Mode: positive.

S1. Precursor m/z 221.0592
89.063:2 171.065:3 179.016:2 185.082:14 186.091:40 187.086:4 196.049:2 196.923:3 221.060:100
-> C10H10ClN4+; most likely C10H9ClN4 as [M+H]+. No structure assigned. It comes off at 76 s.
Fragment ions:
- 221.060 precursor
- 185.082 C10H9N4+ loss of HCl
- 171.065 C9H7N4+ loss of CH3Cl
Possible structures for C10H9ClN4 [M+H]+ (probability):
- 4-N-(6-chloropyridazin-3-yl)benzene-1,4-diamine, Nc1ccc(Nc2ccc(Cl)nn2)cc1: 29%
- 4-N-(5-chloropyrimidin-2-yl)benzene-1,4-diamine, Nc1ccc(Nc2ncc(Cl)cn2)cc1: 4%
- Nc1ccc(Nc2nccc(Cl)n2)cc1 (in silico): 3%
- other: 64%

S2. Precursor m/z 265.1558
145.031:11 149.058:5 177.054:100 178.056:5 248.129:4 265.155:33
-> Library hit: Feruloylputrescine; C14H20N2O3; [M+H]+; COc1cc(C=CC(=O)NCCCCN)ccc1O. It comes off at 89 s.
Fragment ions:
- 265.155 precursor
- 248.129 C14H18NO3+ loss of NH3
- 177.054 C10H9O3+ feruloyl acylium

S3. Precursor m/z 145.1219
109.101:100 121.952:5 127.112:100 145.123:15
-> C8H17O2+; most likely C8H16O2 as [M+H]+. No structure assigned. It comes off at 121 s.
Fragment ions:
- 145.123 precursor
- 127.112 C8H15O+ loss of H2O
- 109.101 C8H13+ loss of 2 H2O

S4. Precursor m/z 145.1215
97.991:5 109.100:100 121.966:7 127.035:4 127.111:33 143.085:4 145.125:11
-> C8H17O2+; most likely C8H16O2 as [M+H]+. No structure assigned. It comes off at 135 s.
Fragment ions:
- 127.111 C8H15O+ loss of H2O
- 109.100 C8H13+ loss of 2 H2O

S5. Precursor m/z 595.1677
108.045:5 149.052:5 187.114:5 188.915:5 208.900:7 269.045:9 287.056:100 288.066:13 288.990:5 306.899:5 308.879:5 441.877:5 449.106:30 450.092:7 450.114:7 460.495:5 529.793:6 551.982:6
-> Composition C27H31O15+; not identified further. It comes off at 143 s.
Fragment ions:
- 449.106 C21H21O11+
- 287.056 C15H11O6+
- 269.045 C15H9O5+

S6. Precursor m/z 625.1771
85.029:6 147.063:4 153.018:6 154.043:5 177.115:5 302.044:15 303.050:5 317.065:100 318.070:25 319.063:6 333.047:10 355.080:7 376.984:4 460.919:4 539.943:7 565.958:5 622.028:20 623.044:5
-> Composition C28H33O16+; not identified further. It comes off at 159 s.
Fragment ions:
- 355.080 C19H15O7+
- 333.047 C12H13O11+
- 319.063 C12H15O10+
- 317.065 C16H13O7+
- 153.018 C7H5O4+
- 147.063 C6H11O4+
- 85.029 C4H5O2+

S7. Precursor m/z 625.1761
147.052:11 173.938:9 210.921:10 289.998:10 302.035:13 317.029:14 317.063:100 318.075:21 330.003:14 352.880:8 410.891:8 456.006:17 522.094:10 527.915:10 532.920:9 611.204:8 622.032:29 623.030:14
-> Composition C28H33O16+; not identified further. It comes off at 160 s.
Fragment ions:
- 317.063 C16H13O7+
- 317.029 C15H9O8+

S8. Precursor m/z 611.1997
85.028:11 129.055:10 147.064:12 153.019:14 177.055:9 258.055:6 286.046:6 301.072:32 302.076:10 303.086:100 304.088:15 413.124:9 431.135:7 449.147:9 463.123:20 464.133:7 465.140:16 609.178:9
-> Level 3: C28H34O15 | [M+H]+ | Hesperidin or isomer | COc1ccc(C2CC(=O)c3c(O)cc(OC4OC(COC5OC(C)C(O)C(O)C5O)C(O)C(O)C4O)cc3O2)cc1O The isomer Neohesperidin (COc1ccc(C2CC(=O)c3c(O)cc(OC4OC(CO)C(O)C(O)C4OC4OC(C)C(O)C(O)C4O)cc3O2)cc1O) fits about as well. It comes off at 165 s.
Fragment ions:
- 465.140 C22H25O11+
- 431.135 C22H23O9+
- 303.086 C16H15O6+
- 301.072 C16H13O6+
- 177.055 C10H9O3+
- 153.019 C7H5O4+
- 147.064 C6H11O4+
- 129.055 C6H9O3+
- 85.028 C4H5O2+

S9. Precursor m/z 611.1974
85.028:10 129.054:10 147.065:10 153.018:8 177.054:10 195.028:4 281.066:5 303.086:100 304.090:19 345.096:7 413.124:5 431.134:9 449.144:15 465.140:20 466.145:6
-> Putatively Hesperidin (C28H34O15, [M+H]+): COc1ccc(C2CC(=O)c3c(O)cc(OC4OC(COC5OC(C)C(O)C(O)C5O)C(O)C(O)C4O)cc3O2)cc1O Stereochemistry is not determined. It comes off at 166 s.
Fragment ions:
- 465.140 C22H25O11+
- 449.144 C22H25O10+
- 431.134 C22H23O9+
- 345.096 C18H17O7+
- 303.086 C16H15O6+
- 195.028 C9H7O5+
- 177.054 C10H9O3+
- 153.018 C7H5O4+
- 147.065 C6H11O4+
- 129.054 C6H9O3+
- 85.028 C4H5O2+

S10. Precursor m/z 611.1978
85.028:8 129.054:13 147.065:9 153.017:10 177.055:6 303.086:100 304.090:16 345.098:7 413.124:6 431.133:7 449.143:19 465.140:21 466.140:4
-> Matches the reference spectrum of Hesperidin. Formula C28H34O15, ion [M+H]+, structure COc1ccc(C2CC(=O)c3c(O)cc(OC4OC(COC5OC(C)C(O)C(O)C5O)C(O)C(O)C4O)cc3O2)cc1O. Ambiguous: Neohesperidin (COc1ccc(C2CC(=O)c3c(O)cc(OC4OC(CO)C(O)C(O)C4OC4OC(C)C(O)C(O)C4O)cc3O2)cc1O) fits too. It comes off at 167 s.
Fragment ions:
- 465.140 C22H25O11+
- 449.143 C22H25O10+
- 431.133 C22H23O9+
- 345.098 C18H17O7+
- 303.086 C16H15O6+
- 177.055 C10H9O3+
- 153.017 C7H5O4+
- 147.065 C6H11O4+
- 129.054 C6H9O3+
- 85.028 C4H5O2+

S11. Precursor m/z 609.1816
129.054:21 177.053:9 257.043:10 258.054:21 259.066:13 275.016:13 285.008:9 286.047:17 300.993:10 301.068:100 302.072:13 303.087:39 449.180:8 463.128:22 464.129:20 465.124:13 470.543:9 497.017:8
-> C28H33O15+; most likely C28H32O15 as [M+H]+. No structure assigned. It comes off at 170 s.
Fragment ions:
- 465.124 C18H25O14+
- 449.180 C23H29O9+
- 303.087 C16H15O6+
- 301.068 C16H13O6+
- 285.008 C7H9O12+
- 275.016 C13H7O7+
- 259.066 C7H15O10+
- 257.043 C14H9O5+
- 177.053 C10H9O3+
- 129.054 C6H9O3+
Possible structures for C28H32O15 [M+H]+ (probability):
- Diosmin, COc1ccc(-c2cc(=O)c3c(O)cc(OC4OC(COC5OC(C)C(O)C(O)C5O)C(O)C(O)C4O)cc3o2)cc1O: 20%
- COc1ccc(-c2oc3cc(OC4OC(CO)C(O)C(O)C4OC4OC(C)C(O)C(O)C4O)cc(O)c3c(=O)c2O)cc1: 5%
- Kaempferol 4'-methyl ether 3-neohesperidoside, COc1ccc(-c2oc3cc(O)cc(O)c3c(=O)c2OC2OC(CO)C(O)C(O)C2OC2OC(C)C(O)C(O)C2O)cc1: 4%
- COc1ccc(-c2oc3cc(O)cc(O)c3c(=O)c2OC2OC(COC3OC(C)C(O)C(O)C3O)C(O)C(O)C2O)cc1: 4%
- COc1cc(O)c2c(=O)c(OC3OC(CO)C(O)C(O)C3OC3OC(C)C(O)C(O)C3O)c(-c3ccc(O)cc3)oc2c1: 3%
- other: 64%

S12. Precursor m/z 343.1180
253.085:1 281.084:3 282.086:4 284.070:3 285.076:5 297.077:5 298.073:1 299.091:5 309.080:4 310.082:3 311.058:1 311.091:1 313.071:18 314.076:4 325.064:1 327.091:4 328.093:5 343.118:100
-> [M+H]+ of C19H18O6. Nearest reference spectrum Scutellarein tetramethyl ether, COc1ccc(-c2cc(=O)c3c(OC)c(OC)c(OC)cc3o2)cc1; the fit is partial, so an isomer is as likely. It comes off at 317 s.
Fragment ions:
- 343.118 precursor
- 313.071 C17H13O6+ loss of C2H6
- 311.091 C18H15O5+ loss of CH4O
- 299.091 C17H15O5+ loss of C2H4O
- 297.077 C17H13O5+ loss of C2H6O
- 285.076 C16H13O5+ loss of C3H6O
- 253.085 C16H13O3+ loss of C3H6O3

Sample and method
Organism or sample type: Citrus sinensis
MS platform: maXis 4G
Preparation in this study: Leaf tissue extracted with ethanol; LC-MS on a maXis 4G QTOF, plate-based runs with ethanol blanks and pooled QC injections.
Strain: Valencia orange
Extract: ethanol
Material: leaf
Project: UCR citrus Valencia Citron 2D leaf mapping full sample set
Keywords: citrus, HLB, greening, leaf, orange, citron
